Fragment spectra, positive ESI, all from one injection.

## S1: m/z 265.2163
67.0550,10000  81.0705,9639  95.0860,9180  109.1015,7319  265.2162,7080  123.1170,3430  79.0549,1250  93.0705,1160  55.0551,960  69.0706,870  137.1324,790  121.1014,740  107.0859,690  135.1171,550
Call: The ion is C17H29O2+. Confidence 1.00. CE 27.5.
Assigned peaks: 55.0551 C4H7+; 67.0550 C5H7+ (C12H22O2 lost); 69.0706 C5H9+ (C12H20O2 lost); 79.0549 C6H7+ (C11H22O2 lost); 81.0705 C6H9+ (C11H20O2 lost); 93.0705 C7H9+ (C10H20O2 lost); 95.0860 C7H11+ (C10H18O2 lost); 107.0859 C8H11+ (C9H18O2 lost); 109.1015 C8H13+ (C9H16O2 lost); 121.1014 C9H13+ (C8H16O2 lost); 123.1170 C9H15+ (C8H14O2 lost); 135.1171 C10H15+ (C7H14O2 lost); 137.1324 C10H17+ (C7H12O2 lost); 265.2162 C17H29O2+ precursor

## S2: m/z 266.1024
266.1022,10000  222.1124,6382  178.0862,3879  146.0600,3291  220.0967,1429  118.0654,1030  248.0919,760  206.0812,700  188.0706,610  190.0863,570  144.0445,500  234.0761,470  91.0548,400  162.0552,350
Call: C13H16NO5+; most likely C13H15NO5 as [M+H]+. No structure assigned. Confidence 0.82. CE 27.5.
Assigned peaks: 91.0548 C7H7+ (C6H9NO5 lost); 118.0654 C8H8N+ (C5H8O5 lost); 144.0445 C9H6NO+ (C4H10O4 lost); 146.0600 C9H8NO+ (C4H8O4 lost); 162.0552 C9H8NO2+ (C4H8O3 lost); 178.0862 C10H12NO2+ (C3H4O3 lost); 188.0706 C11H10NO2+ (C2H6O3 lost); 190.0863 C11H12NO2+ (C2H4O3 lost); 206.0812 C11H12NO3+ (C2H4O2 lost); 220.0967 C12H14NO3+ (CH2O2 lost); 222.1124 C12H16NO3+ (CO2 lost); 234.0761 C12H12NO4+ (CH4O lost); 248.0919 C13H14NO4+ (H2O lost); 266.1022 C13H16NO5+ precursor

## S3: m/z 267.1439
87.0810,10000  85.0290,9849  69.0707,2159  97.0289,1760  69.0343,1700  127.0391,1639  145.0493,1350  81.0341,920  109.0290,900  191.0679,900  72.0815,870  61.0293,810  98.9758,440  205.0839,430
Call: C11H23O7+; most likely C11H22O7 as [M+H]+. No structure assigned. Confidence 0.97. CE 27.5.
Structure candidates for C11H22O7 [M+H]+, most likely first: 2-(hydroxymethyl)-6-(4-hydroxypentoxy)oxane-3,4,5-triol, CC(O)CCCOC1OC(CO)C(O)C(O)C1O (0.15); CC(CCO)COC1OC(CO)C(O)C(O)C1O (in silico) (0.03); other (0.82)
Assigned peaks: 61.0293 C2H5O2+; 69.0343 C4H5O+ (C7H18O6 lost); 69.0707 C5H9+ (C6H14O7 lost); 81.0341 C5H5O+ (C6H18O6 lost); 85.0290 C4H5O2+ (C7H18O5 lost); 87.0810 C5H11O+ (C6H12O6 lost); 97.0289 C5H5O2+ (C6H18O5 lost); 109.0290 C6H5O2+ (C5H18O5 lost); 127.0391 C6H7O3+ (C5H16O4 lost); 145.0493 C6H9O4+ (C5H14O3 lost)

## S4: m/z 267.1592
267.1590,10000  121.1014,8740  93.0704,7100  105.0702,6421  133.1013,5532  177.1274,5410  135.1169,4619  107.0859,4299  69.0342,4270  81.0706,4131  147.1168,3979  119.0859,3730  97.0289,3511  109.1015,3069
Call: The ion is C15H23O4+. Confidence 1.00. CE 27.5.
Assigned peaks: 69.0342 C4H5O+ (C11H18O3 lost); 81.0706 C6H9+ (C9H14O4 lost); 93.0704 C7H9+ (C8H14O4 lost); 97.0289 C5H5O2+ (C10H18O2 lost); 105.0702 C8H9+ (C7H14O4 lost); 107.0859 C8H11+ (C7H12O4 lost); 109.1015 C8H13+ (C7H10O4 lost); 119.0859 C9H11+ (C6H12O4 lost); 121.1014 C9H13+ (C6H10O4 lost); 133.1013 C10H13+ (C5H10O4 lost); 135.1169 C10H15+ (C5H8O4 lost); 147.1168 C11H15+ (C4H8O4 lost); 177.1274 C12H17O+ (C3H6O3 lost); 267.1590 C15H23O4+ precursor

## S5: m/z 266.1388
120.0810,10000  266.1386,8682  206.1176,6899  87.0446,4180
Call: The ion is C14H20NO4+. Likely class: Carboxylic acids and derivatives. Confidence 1.00. CE 27.5.
Assigned peaks: 87.0446 C4H7O2+ (C10H13NO2 lost); 120.0810 C8H10N+ (C6H10O4 lost); 206.1176 C12H16NO2+ (C2H4O2 lost); 266.1386 C14H20NO4+ precursor
